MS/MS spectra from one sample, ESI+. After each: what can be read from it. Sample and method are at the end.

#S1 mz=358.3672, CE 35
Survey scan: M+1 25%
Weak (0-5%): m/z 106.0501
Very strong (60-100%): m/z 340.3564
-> Composition C22H48NO2+; not identified further. Observed at 41.6 min.
Annotated peaks: 340.3564: C22H46NO+ loss of H2O

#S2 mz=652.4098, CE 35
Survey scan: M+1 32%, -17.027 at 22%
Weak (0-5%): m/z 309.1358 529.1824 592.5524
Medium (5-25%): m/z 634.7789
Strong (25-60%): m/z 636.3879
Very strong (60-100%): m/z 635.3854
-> The ion is best explained as C34H51FN9O3+. Observed at 43.5 min.
Annotated peaks: 635.3854: C34H48FN8O3+ loss of NH3

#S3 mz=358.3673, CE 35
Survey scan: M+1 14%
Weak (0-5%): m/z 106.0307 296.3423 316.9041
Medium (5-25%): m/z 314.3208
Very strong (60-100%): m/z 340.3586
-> Composition C22H48NO2+; not identified further. Observed at 53.0 min.
Annotated peaks: 340.3586: C22H46NO+ loss of H2O

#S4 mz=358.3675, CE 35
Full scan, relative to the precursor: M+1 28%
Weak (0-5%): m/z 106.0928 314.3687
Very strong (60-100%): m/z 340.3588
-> Composition C22H48NO2+; not identified further. Observed at 56.9 min.
Annotated peaks: 340.3588: C22H46NO+ loss of H2O
Chance of each structure for C22H44O2 [M+NH4]+: behenic-acid, CCCCCCCCCCCCCCCCCCCCCC(=O)O 12%; something else 88%

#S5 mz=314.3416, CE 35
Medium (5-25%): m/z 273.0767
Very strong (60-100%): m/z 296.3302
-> Composition C20H44NO+; not identified further. Observed at 49.1 min.
Annotated peaks: 296.3302: C20H42N+ loss of H2O
Chance of each structure for C20H43NO [M+H]+: Paecilaminol, CCC(C)CC(C)CCCCCCCCCCC(O)C(C)N 10%; something else 90%

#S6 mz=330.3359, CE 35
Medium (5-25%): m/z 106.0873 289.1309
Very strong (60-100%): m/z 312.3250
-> Composition C20H44NO2+; not identified further. Observed at 11.2 min.
Annotated peaks: 312.3250: C20H42NO+ loss of H2O

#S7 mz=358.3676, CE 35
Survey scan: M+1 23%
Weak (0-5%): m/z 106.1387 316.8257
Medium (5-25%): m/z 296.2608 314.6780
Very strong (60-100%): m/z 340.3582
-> Composition C22H48NO2+; not identified further. Observed at 37.3 min.
Annotated peaks: 340.3582: C22H46NO+ loss of H2O

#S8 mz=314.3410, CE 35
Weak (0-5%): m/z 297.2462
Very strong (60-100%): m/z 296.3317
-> Formula C20H43NO ([M+H]+), rings plus double bonds: 0. No structure assigned. Observed at 65.4 min.
Annotated peaks: 296.3317: C20H42N+ loss of H2O

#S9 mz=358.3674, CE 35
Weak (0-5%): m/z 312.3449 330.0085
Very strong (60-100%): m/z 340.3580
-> Composition C22H48NO2+; not identified further. Observed at 17.3 min.
Annotated peaks: 340.3580: C22H46NO+ loss of H2O

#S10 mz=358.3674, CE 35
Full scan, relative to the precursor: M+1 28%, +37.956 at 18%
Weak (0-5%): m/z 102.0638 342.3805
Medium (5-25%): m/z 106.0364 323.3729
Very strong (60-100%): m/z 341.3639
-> Composition C22H48NO2+; not identified further. Observed at 55.6 min.

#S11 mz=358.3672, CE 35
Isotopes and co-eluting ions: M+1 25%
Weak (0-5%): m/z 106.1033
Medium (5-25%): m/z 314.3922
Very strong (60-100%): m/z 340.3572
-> Composition C22H48NO2+; not identified further. Observed at 45.6 min.
Annotated peaks: 340.3572: C22H46NO+ loss of H2O

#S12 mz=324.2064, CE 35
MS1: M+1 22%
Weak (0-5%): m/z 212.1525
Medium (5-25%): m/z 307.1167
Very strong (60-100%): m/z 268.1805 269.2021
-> Ion formula probably C20H26N3O+. Observed at 6.2 min.
Annotated peaks: 269.2021: C18H25N2+ loss of C2HNO; 268.1805: C17H22N3+ loss of C3H4O

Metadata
Acquired on: LTQ-FT (Thermo Fisher Scientific)
This injection: a blank or control run
Project: LC-MS analysis of parsley
